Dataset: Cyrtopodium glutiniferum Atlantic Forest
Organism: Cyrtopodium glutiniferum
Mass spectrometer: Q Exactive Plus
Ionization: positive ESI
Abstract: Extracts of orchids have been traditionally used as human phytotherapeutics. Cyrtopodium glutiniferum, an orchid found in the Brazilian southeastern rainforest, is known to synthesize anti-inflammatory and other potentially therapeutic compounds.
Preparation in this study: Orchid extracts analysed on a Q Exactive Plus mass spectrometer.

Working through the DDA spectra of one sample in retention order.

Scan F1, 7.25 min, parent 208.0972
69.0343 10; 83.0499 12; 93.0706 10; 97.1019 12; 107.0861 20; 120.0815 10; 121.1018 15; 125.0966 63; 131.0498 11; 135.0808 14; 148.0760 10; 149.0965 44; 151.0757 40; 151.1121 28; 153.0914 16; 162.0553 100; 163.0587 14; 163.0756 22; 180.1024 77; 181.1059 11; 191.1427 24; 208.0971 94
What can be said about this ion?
Composition C11H14NO3+; not identified further.
Ranked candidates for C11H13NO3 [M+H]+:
  COc1cc2c(cc1O)CCN(C=O)C2 7%
  COc1cc2c(cc1O)CN(C=O)CC2 6%
  COc1ccc2c(c1O)CCN(C=O)C2 4%
  not listed 83%

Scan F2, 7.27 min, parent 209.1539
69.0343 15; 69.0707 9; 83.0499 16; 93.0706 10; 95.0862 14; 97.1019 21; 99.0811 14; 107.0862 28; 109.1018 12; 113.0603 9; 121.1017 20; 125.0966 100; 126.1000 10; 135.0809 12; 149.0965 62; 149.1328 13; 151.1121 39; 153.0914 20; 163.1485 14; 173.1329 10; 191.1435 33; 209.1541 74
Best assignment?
Composition C13H21O2+; not identified further.

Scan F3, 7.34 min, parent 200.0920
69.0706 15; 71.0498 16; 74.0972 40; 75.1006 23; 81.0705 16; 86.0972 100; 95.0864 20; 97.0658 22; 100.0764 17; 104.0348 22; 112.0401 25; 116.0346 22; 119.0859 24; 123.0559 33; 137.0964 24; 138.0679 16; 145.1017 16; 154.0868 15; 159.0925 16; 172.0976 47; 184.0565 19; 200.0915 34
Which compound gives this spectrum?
Composition C9H14NO4+; not identified further.
